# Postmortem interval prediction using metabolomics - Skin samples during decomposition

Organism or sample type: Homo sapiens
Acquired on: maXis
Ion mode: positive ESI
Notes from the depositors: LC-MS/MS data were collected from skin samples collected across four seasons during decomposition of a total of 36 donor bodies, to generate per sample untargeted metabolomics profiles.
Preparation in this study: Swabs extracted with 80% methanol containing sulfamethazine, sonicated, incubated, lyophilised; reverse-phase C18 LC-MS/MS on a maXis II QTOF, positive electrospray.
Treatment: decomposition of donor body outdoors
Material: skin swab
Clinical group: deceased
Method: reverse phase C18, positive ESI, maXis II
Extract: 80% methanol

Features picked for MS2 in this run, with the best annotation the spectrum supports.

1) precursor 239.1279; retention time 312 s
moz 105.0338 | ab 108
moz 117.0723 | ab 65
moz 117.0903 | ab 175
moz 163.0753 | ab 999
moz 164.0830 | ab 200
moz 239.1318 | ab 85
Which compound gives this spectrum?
Ion C13H19O4+, likely [M+H]+ of C13H18O4; structure open. Likely class: Benzene and substituted derivatives. Estimated probability 0.96.
Structure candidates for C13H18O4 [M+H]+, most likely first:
- 0.30 1-(2-hydroxypropoxy)propan-2-yl benzoate, CC(O)COCC(C)OC(=O)c1ccccc1
- 0.12 3-(3-hydroxypropoxy)propyl benzoate, O=C(OCCCOCCCO)c1ccccc1
- 0.06 2-(2-hydroxypropoxy)propyl benzoate, CC(O)COC(C)COC(=O)c1ccccc1
- 0.06 1-(1-hydroxypropan-2-yloxy)propan-2-yl benzoate, CC(CO)OCC(C)OC(=O)c1ccccc1
- 0.03 2-(1-hydroxypropan-2-yloxy)propyl benzoate, CC(CO)OC(C)COC(=O)c1ccccc1
- 0.43 something else
Annotated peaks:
- 105.0338 C7H5O+
- 117.0903 C6H13O2+
- 163.0753 C10H11O2+

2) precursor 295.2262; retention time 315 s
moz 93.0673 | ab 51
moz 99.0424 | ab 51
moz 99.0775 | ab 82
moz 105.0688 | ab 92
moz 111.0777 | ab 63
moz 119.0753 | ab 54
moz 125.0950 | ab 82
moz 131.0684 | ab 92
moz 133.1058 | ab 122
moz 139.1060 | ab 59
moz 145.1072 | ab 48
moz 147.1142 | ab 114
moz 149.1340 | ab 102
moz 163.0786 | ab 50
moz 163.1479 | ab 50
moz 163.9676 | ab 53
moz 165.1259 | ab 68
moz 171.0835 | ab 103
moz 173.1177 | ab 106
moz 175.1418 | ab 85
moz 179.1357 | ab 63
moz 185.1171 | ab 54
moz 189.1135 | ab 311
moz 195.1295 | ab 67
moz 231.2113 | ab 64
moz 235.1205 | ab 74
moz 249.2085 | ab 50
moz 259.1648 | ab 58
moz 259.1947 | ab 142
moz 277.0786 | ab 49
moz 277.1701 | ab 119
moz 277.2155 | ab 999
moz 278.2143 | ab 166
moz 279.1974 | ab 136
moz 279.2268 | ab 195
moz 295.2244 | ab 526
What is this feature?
Composition C18H31O3+; not identified further. Estimated probability 0.97.
Annotated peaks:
- 99.0424 C5H7O2+
- 105.0688 C8H9+
- 125.0950 C8H13O+
- 149.1340 C11H17+
- 163.1479 C12H19+
- 165.1259 C11H17O+
- 173.1177 C9H17O3+
- 185.1171 C10H17O3+
- 231.2113 C17H27+
- 277.2155 C18H29O2+
- 279.1974 C17H27O3+
- 295.2244 C18H31O3+ precursor

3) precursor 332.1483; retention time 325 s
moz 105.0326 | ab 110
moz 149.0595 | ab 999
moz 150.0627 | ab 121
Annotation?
[M+NH4]+ of C18H18O5: Diethylene glycol dibenzoate, O=C(OCCOCCOC(=O)c1ccccc1)c1ccccc1. Estimated probability 0.97.
Structure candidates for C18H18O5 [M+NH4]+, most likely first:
- 0.97 Diethylene glycol dibenzoate, O=C(OCCOCCOC(=O)c1ccccc1)c1ccccc1
- 0.03 something else
Annotated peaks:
- 105.0326 C7H5O+ benzoyl
- 149.0595 C9H9O2+ (piece *CCOC(=O)c1ccccc1)

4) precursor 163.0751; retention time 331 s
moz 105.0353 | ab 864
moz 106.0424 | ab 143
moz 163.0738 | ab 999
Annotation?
Composition C10H11O2+; not identified further. Estimated probability 1.00.
Structure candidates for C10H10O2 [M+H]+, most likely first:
- 0.15 Benzoylacetone, CC(=O)CC(=O)c1ccccc1
- 0.15 Allyl benzoate, C=CCOC(=O)c1ccccc1
- 0.70 something else
Annotated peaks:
- 105.0353 C7H5O+
- 163.0738 C10H11O2+ precursor

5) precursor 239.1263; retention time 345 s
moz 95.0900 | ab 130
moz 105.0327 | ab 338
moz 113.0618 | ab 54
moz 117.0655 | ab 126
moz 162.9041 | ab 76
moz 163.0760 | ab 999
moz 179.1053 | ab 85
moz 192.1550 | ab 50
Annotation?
Ion C13H19O4+, likely [M+H]+ of C13H18O4; structure open. Estimated probability 0.93.
Annotated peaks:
- 105.0327 C7H5O+
- 163.0760 C10H11O2+
- 179.1053 C11H15O2+

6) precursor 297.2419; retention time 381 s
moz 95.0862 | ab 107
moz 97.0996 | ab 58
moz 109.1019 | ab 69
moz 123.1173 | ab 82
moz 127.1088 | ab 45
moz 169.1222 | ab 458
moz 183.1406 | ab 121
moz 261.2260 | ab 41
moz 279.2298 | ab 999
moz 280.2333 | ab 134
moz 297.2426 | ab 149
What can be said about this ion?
Composition C18H33O3+; not identified further. Estimated probability 1.00.
Annotated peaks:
- 95.0862 C7H11+
- 97.0996 C7H13+
- 109.1019 C8H13+
- 123.1173 C9H15+
- 169.1222 C10H17O2+
- 279.2298 C18H31O2+
- 297.2426 C18H33O3+ precursor

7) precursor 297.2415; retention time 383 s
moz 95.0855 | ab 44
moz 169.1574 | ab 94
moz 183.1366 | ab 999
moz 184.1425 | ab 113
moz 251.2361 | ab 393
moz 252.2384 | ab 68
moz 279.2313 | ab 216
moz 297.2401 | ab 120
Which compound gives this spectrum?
Composition C18H33O3+; not identified further. Estimated probability 0.99.
Annotated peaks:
- 95.0855 C7H11+
- 169.1574 C11H21O+
- 183.1366 C11H19O2+
- 251.2361 C17H31O+
- 279.2313 C18H31O2+
- 297.2401 C18H33O3+ precursor

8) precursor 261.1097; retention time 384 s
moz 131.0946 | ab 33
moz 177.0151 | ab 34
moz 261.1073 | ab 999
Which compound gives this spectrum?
Ion C13H18NaO4+, likely [M+Na]+ of C13H18O4; structure open. This ion alone may not settle the call. Estimated probability 0.93.
Annotated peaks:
- 177.0151 C7H6NaO4+
- 261.1073 C13H18NaO4+ precursor

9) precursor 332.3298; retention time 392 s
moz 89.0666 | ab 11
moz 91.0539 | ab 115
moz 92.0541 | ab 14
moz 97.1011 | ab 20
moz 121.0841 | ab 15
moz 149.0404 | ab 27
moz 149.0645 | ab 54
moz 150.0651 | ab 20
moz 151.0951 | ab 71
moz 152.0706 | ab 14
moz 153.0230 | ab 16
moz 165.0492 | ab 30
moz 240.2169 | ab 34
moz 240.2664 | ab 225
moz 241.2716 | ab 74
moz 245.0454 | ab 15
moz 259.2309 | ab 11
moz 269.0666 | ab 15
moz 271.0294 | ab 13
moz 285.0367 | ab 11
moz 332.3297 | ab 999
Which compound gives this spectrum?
[M]+ of C23H42N: Benzyl-dimethyl-tetradecylammonium, CCCCCCCCCCCCCC[N+](C)(C)Cc1ccccc1, or an isomer much like it. Estimated probability 1.00.
Structure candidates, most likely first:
- 0.44 Benzyl-dimethyl-tetradecylammonium, CCCCCCCCCCCCCC[N+](C)(C)Cc1ccccc1 as [M]+
- 0.05 N-benzyl-14-methylpentadecan-1-amine, CC(C)CCCCCCCCCCCCCNCc1ccccc1 as [M+H]+
- 0.05 Piptamine(antibiotic), CCCCCCCCCCCCCCCN(C)Cc1ccccc1 as [M+H]+
- 0.46 something else
Annotated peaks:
- 91.0539 C7H7+
- 97.1011 C7H13+
- 240.2664 C16H34N+
- 332.3297 C23H42N+ precursor

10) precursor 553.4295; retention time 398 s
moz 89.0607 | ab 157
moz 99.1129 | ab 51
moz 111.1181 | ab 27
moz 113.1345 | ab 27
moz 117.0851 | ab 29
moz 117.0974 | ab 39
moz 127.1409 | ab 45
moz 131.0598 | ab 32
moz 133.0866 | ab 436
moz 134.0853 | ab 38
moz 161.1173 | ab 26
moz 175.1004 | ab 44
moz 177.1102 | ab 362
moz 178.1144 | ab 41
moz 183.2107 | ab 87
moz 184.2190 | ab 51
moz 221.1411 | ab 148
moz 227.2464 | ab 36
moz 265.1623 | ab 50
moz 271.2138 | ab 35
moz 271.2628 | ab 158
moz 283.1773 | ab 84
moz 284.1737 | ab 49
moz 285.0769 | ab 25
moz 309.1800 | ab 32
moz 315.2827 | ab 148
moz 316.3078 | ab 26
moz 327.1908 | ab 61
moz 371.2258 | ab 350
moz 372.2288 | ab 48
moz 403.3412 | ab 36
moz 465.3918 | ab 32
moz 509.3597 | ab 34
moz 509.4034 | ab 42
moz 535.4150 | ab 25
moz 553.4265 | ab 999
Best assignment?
Ion C29H61O9+, likely [M+H]+ of C29H60O9; structure open. Estimated probability 0.92.
Structure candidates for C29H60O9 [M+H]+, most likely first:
- 0.36 CCCCCCCCCCCCCOCCOCCOCCOCCOCCOCCOCCOCCO
- 0.05 CC(C)CCCCCCCCCCOCCOCCOCCOCCOCCOCCOCCOCCO
- 0.59 something else
Annotated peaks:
- 89.0607 C4H9O2+
- 111.1181 C8H15+
- 133.0866 C6H13O3+
- 161.1173 C8H17O3+
- 183.2107 C13H27+
- 265.1623 C12H25O6+
- 271.2628 C17H35O2+
- 283.1773 C12H27O7+
- 371.2258 C16H35O9+
- 403.3412 C23H47O5+
- 509.4034 C27H57O8+
- 535.4150 C29H59O8+
- 553.4265 C29H61O9+ precursor

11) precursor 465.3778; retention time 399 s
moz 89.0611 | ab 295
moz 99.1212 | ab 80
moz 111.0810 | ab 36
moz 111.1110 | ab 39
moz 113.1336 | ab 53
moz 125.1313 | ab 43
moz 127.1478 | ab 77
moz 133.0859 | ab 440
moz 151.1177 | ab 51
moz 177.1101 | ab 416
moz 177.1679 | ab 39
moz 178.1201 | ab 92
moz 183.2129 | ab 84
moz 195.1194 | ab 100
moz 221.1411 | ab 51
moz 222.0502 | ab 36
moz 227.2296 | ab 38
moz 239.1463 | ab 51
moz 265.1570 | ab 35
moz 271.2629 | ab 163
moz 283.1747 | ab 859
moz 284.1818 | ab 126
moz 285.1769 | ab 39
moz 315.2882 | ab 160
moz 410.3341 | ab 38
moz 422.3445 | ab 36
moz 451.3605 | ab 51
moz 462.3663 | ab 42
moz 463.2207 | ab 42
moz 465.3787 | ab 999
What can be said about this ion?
Ion C25H53O7+, likely [M+H]+ of C25H52O7; structure open. Estimated probability 0.95.
Structure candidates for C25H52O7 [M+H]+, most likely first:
- 0.34 CCCCCCCCCCCCCOCCOCCOCCOCCOCCOCCO
- 0.13 CC(C)CCCCCCCCCCOCCOCCOCCOCCOCCOCCO
- 0.53 something else
Annotated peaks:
- 111.0810 C7H11O+
- 113.1336 C8H17+
- 125.1313 C9H17+
- 127.1478 C9H19+
- 183.2129 C13H27+
- 271.2629 C17H35O2+
- 283.1747 C12H27O7+
- 315.2882 C19H39O3+
- 451.3605 C24H51O7+
- 465.3787 C25H53O7+ precursor

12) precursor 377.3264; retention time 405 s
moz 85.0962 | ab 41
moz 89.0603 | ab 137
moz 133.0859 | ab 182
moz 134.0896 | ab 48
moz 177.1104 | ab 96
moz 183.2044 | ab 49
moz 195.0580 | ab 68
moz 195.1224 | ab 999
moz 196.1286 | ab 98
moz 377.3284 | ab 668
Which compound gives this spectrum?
Ion C21H45O5+, likely [M+H]+ of C21H44O5; structure open. Estimated probability 0.91.
Structure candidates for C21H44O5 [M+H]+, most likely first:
- 0.43 2-[2-[2-(2-tridecoxyethoxy)ethoxy]ethoxy]ethanol, CCCCCCCCCCCCCOCCOCCOCCOCCO
- 0.05 2-[2-[2-[2-(11-methyldodecoxy)ethoxy]ethoxy]ethoxy]ethanol, CC(C)CCCCCCCCCCOCCOCCOCCOCCO
- 0.52 something else
Annotated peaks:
- 195.1224 C8H19O5+
- 377.3284 C21H45O5+ precursor

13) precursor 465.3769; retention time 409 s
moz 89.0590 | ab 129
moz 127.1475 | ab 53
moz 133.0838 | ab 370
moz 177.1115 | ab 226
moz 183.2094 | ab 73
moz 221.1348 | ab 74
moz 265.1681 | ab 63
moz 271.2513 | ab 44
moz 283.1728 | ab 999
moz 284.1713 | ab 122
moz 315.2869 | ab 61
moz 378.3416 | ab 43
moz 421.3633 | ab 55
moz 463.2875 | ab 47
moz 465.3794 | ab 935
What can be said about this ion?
Ion C25H53O7+, likely [M+H]+ of C25H52O7; structure open. Estimated probability 0.93.
Structure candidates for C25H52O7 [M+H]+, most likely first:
- 0.21 CCCCCCCCCCCCCOCCOCCOCCOCCOCCOCCO
- 0.12 CC(C)CCCCCCCCCCOCCOCCOCCOCCOCCOCCO
- 0.67 something else
Annotated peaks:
- 127.1475 C9H19+
- 183.2094 C13H27+
- 283.1728 C12H27O7+
- 315.2869 C19H39O3+
- 465.3794 C25H53O7+ precursor

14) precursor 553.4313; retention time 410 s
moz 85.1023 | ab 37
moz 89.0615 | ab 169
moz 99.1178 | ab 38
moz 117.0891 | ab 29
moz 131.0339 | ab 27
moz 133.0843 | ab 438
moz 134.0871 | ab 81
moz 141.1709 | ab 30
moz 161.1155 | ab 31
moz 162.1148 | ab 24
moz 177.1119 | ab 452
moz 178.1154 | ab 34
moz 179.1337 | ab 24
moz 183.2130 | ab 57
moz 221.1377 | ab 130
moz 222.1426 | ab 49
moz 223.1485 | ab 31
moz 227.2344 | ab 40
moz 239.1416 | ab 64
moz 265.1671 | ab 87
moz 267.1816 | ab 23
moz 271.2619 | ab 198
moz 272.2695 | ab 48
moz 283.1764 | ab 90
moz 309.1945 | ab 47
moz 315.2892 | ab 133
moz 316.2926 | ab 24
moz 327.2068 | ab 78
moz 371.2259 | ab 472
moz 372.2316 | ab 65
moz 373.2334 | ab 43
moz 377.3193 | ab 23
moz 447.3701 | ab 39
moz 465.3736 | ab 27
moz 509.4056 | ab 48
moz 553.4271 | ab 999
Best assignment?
Ion C29H61O9+, likely [M+H]+ of C29H60O9; structure open. Estimated probability 0.96.
Structure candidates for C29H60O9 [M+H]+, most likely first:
- 0.36 CCCCCCCCCCCCCOCCOCCOCCOCCOCCOCCOCCOCCO
- 0.05 CC(C)CCCCCCCCCCOCCOCCOCCOCCOCCOCCOCCOCCO
- 0.59 something else
Annotated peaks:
- 85.1023 C6H13+
- 89.0615 C4H9O2+
- 99.1178 C7H15+
- 131.0339 C5H7O4+
- 133.0843 C6H13O3+
- 177.1119 C8H17O4+
- 221.1377 C10H21O5+
- 223.1485 C17H19+
- 239.1416 C17H19O+
- 265.1671 C12H25O6+
- 267.1816 C12H27O6+
- 271.2619 C17H35O2+
- 283.1764 C12H27O7+
- 309.1945 C14H29O7+
- 315.2892 C19H39O3+
- 371.2259 C16H35O9+
- 447.3701 C25H51O6+
- 465.3736 C25H53O7+
- 509.4056 C27H57O8+
- 553.4271 C29H61O9+ precursor

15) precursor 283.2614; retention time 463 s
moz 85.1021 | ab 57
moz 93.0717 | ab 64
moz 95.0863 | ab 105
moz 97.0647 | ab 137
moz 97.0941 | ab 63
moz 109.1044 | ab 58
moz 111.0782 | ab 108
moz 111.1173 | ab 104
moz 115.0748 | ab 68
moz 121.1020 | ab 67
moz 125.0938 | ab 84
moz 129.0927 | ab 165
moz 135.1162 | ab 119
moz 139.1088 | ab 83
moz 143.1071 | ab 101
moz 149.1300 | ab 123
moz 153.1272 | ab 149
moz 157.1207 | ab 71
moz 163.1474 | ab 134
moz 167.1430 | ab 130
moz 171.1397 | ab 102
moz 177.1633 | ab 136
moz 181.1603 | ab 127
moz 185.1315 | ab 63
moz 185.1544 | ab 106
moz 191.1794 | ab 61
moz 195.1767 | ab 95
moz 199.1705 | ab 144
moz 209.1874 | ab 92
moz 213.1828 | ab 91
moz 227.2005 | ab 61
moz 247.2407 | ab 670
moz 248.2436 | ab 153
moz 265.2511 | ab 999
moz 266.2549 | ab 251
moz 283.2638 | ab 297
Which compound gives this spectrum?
Composition C18H35O2+; not identified further. Estimated probability 1.00.
Annotated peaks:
- 85.1021 C6H13+
- 93.0717 C7H9+
- 95.0863 C7H11+
- 97.0647 C6H9O+
- 111.1173 C8H15+
- 115.0748 C6H11O2+
- 121.1020 C9H13+
- 129.0927 C7H13O2+
- 135.1162 C10H15+
- 143.1071 C8H15O2+
- 153.1272 C10H17O+
- 157.1207 C9H17O2+
- 167.1430 C11H19O+
- 171.1397 C10H19O2+
- 181.1603 C12H21O+
- 185.1544 C11H21O2+
- 199.1705 C12H23O2+
- 213.1828 C13H25O2+
- 227.2005 C14H27O2+
- 247.2407 C18H31+
- 265.2511 C18H33O+
- 283.2638 C18H35O2+ precursor

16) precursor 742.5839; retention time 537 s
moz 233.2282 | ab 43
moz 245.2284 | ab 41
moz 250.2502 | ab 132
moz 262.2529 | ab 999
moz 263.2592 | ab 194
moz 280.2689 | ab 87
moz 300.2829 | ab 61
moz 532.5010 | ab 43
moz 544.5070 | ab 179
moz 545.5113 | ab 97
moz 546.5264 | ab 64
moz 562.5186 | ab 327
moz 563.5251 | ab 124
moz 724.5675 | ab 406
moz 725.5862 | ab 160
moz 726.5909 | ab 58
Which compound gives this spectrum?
Composition C42H80NO9+; not identified further. Estimated probability 0.99.
Annotated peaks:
- 233.2282 C17H29+
- 245.2284 C18H29+
- 262.2529 C18H32N+
- 544.5070 C36H66NO2+
- 546.5264 C36H68NO2+
- 562.5186 C36H68NO3+
- 724.5675 C42H78NO8+
